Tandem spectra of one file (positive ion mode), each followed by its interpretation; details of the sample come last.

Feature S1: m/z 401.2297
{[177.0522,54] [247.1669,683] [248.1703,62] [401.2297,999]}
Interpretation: Ion C22H34NaO5+, likely [M+Na]+ of C22H34O5; structure open. Class: Prenol lipids. Confidence 1.00. Retention 290 s.
Peaks:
  401.2297 = C22H34NaO5+ precursor
  247.1669 = C14H24NaO2+
  177.0522 = C8H10NaO3+
Candidates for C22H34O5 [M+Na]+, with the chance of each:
  Tricycloalternarene 7b, COC1CCC2=C(CC3C(C(C)CCC(O)C(C)(C)O)=CCC3(C)O2)C1=O: 9%
  Tricycloalternarene 7a, COC1CCC(=O)C2=C1OC1(C)CC=C(C(C)CCC(O)C(C)(C)O)C1C2: 7%
  other: 84%

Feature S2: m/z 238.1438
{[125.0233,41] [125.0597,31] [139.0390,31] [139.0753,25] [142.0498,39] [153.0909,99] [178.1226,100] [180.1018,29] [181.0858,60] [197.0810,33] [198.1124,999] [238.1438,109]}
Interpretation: Ion formula C13H20NO3+; adduct and structure open. Confidence 1.00. Retention 291 s.
Peaks:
  238.1438 = C13H20NO3+ precursor
  198.1124 = C10H16NO3+ loss of C3H4
  181.0858 = C10H13O3+ loss of C3H7N
  178.1226 = C11H16NO+ loss of C2H4O2
  153.0909 = C9H13O2+ loss of C4H7NO
  125.0233 = C6H5O3+

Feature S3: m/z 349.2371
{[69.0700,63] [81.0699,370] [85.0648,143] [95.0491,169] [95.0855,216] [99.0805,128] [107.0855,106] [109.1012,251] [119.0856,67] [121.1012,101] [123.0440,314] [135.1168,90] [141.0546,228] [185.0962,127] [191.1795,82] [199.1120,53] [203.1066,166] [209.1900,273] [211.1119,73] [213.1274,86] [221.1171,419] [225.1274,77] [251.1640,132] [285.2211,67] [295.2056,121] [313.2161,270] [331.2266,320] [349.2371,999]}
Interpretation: Ion formula C21H33O4+; adduct and structure open. Class: Prenol lipids. Confidence 1.00. Retention 290 s.
Peaks:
  349.2371 = C21H33O4+ precursor
  331.2266 = C21H31O3+ loss of H2O
  313.2161 = C21H29O2+ loss of 2 H2O
  295.2056 = C21H27O+ loss of 3 H2O
  285.2211 = C20H29O+ loss of CH2O2 + H2O
  251.1640 = C15H23O3+ loss of C6H10O
  221.1171 = C13H17O3+
  209.1900 = C14H25O+
  203.1066 = C13H15O2+
  191.1795 = C14H23+
  185.0962 = C13H13O+
  141.0546 = C7H9O3+
  135.1168 = C10H15+
  123.0440 = C7H7O2+
  121.1012 = C9H13+
  119.0856 = C9H11+
  109.1012 = C8H13+
  107.0855 = C8H11+
  99.0805 = C6H11O+
  95.0855 = C7H11+
  95.0491 = C6H7O+
  85.0648 = C5H9O+
  81.0699 = C6H9+
  69.0700 = C5H9+

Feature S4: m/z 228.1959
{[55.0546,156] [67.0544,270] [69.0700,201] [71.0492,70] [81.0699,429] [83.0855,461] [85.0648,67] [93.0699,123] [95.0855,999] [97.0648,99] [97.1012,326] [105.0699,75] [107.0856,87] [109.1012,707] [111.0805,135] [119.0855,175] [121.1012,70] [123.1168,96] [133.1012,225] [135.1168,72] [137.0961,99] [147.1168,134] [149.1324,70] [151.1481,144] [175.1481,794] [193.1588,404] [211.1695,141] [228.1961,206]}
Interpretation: Ion formula C13H26NO2+; adduct and structure open. Class: Fatty Acyls. Confidence 1.00. Retention 291 s.
Peaks:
  228.1961 = C13H26NO2+ precursor
  211.1695 = C13H23O2+ loss of NH3
  193.1588 = C13H21O+ loss of H2O + NH3
  175.1481 = C13H19+ loss of 2 H2O + NH3
  151.1481 = C11H19+ loss of C2H7NO2
  149.1324 = C11H17+ loss of C2H9NO2
  147.1168 = C11H15+ loss of C2H11NO2
  135.1168 = C10H15+ loss of C3H11NO2
  133.1012 = C10H13+ loss of C3H13NO2
  123.1168 = C9H15+
  121.1012 = C9H13+
  119.0855 = C9H11+
  111.0805 = C7H11O+
  109.1012 = C8H13+
  107.0856 = C8H11+
  105.0699 = C8H9+
  97.1012 = C7H13+
  97.0648 = C6H9O+
  95.0855 = C7H11+
  93.0699 = C7H9+
  85.0648 = C5H9O+
  83.0855 = C6H11+
  81.0699 = C6H9+
  71.0492 = C4H7O+
  69.0700 = C5H9+
  67.0544 = C5H7+
  55.0546 = C4H7+

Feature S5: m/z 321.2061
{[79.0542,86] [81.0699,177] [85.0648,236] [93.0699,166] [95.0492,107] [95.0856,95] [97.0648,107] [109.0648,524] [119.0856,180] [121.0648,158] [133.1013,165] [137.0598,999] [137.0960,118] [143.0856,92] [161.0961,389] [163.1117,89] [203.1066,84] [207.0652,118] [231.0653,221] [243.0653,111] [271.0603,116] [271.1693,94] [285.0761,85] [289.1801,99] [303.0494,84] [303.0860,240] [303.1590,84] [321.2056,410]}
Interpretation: Ion formula C19H29O4+; adduct and structure open. Confidence 0.98. Retention 291 s.
Peaks:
  321.2056 = C19H29O4+ precursor
  289.1801 = C18H25O3+ loss of CH4O
  271.1693 = C18H23O2+ loss of CH6O2
  207.0652 = C11H11O4+
  203.1066 = C13H15O2+
  163.1117 = C11H15O+
  161.0961 = C11H13O+
  143.0856 = C11H11+
  137.0960 = C9H13O+
  137.0598 = C8H9O2+
  133.1013 = C10H13+
  121.0648 = C8H9O+
  119.0856 = C9H11+
  109.0648 = C7H9O+
  97.0648 = C6H9O+
  95.0856 = C7H11+
  95.0492 = C6H7O+
  93.0699 = C7H9+
  85.0648 = C5H9O+
  81.0699 = C6H9+
  79.0542 = C6H7+

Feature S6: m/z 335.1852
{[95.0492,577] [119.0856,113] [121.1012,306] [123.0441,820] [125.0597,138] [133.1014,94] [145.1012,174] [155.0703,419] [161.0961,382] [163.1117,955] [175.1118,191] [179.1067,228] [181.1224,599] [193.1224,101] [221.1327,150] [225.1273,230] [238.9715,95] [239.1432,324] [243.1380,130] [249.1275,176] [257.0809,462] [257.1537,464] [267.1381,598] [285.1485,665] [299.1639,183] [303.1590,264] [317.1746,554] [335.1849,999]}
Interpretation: Ion formula C19H27O5+; adduct and structure open. Confidence 1.00. Retention 291 s.
Peaks:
  335.1849 = C19H27O5+ precursor
  317.1746 = C19H25O4+ loss of H2O
  303.1590 = C18H23O4+ loss of CH4O
  299.1639 = C19H23O3+ loss of 2 H2O
  285.1485 = C18H21O3+ loss of CH6O2
  267.1381 = C18H19O2+ loss of CH8O3
  257.1537 = C17H21O2+ loss of C2H6O3
  249.1275 = C18H17O+ loss of CH10O4
  243.1380 = C16H19O2+ loss of C3H8O3
  239.1432 = C17H19O+ loss of C2H8O4
  225.1273 = C16H17O+
  221.1327 = C17H17+
  193.1224 = C12H17O2+
  181.1224 = C11H17O2+
  179.1067 = C11H15O2+
  175.1118 = C12H15O+
  163.1117 = C11H15O+
  161.0961 = C11H13O+
  155.0703 = C8H11O3+
  145.1012 = C11H13+
  133.1014 = C10H13+
  125.0597 = C7H9O2+
  123.0441 = C7H7O2+
  121.1012 = C9H13+
  119.0856 = C9H11+
  95.0492 = C6H7O+

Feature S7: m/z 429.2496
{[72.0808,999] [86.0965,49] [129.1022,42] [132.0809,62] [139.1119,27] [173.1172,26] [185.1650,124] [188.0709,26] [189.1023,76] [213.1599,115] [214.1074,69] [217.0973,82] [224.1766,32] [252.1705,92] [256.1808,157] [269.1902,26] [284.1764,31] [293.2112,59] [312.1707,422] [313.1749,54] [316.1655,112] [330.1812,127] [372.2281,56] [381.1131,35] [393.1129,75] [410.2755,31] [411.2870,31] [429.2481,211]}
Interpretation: Ion C23H33N4O4+, likely [M+H]+ of C23H32N4O4; structure open. Class: Carboxylic acids and derivatives. Confidence 0.80. Retention 290 s.
Peaks:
  429.2481 = C23H33N4O4+ precursor
  372.2281 = C21H30N3O3+ loss of C2H3NO
  330.1812 = C18H24N3O3+ loss of C5H9NO
  316.1655 = C17H22N3O3+
  312.1707 = C18H22N3O2+
  293.2112 = C18H29O3+
  256.1808 = C16H22N3+
  252.1705 = C13H22N3O2+
  217.0973 = C12H13N2O2+
  214.1074 = C10H16NO4+
  213.1599 = C11H21N2O2+
  189.1023 = C11H13N2O+
  185.1650 = C10H21N2O+
  132.0809 = C9H10N+
  129.1022 = C6H13N2O+
  86.0965 = C5H12N+
  72.0808 = C4H10N+
Candidates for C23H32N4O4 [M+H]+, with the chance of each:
  CCC1C(=O)NC(CC(C)C)C(=O)N(C)C(=Cc2ccccc2)C(=O)NCC(=O)N1C (in silico): 10%
  other: 90%

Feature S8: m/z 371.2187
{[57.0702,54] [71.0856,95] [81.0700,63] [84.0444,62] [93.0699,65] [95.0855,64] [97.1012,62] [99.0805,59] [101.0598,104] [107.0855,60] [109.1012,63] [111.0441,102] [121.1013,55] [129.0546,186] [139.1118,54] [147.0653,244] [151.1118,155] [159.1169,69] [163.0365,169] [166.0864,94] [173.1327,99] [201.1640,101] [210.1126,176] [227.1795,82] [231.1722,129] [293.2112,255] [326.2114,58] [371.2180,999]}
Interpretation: Ion C21H32NaO4+, likely [M+Na]+ of C21H32O4; structure open. Confidence 0.98. Retention 292 s.
Peaks:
  371.2180 = C21H32NaO4+ precursor
  293.2112 = C18H29O3+ loss of C3H3NaO
  231.1722 = C14H24NaO+
  227.1795 = C17H23+
  201.1640 = C15H21+
  173.1327 = C13H17+
  163.0365 = C7H8NaO3+
  159.1169 = C12H15+
  151.1118 = C10H15O+
  147.0653 = C6H11O4+
  139.1118 = C9H15O+
  129.0546 = C6H9O3+
  121.1013 = C9H13+
  111.0441 = C6H7O2+
  109.1012 = C8H13+
  107.0855 = C8H11+
  101.0598 = C5H9O2+
  99.0805 = C6H11O+
  97.1012 = C7H13+
  95.0855 = C7H11+
  93.0699 = C7H9+
  81.0700 = C6H9+
  71.0856 = C5H11+
  57.0702 = C4H9+

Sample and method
Mass spectrometer: Q Exactive
Sample metadata: method: C18 reverse phase, positive ESI, Q Exactive; run type: pooled QC
Project: Chemical and Genetic Fungal Diversity
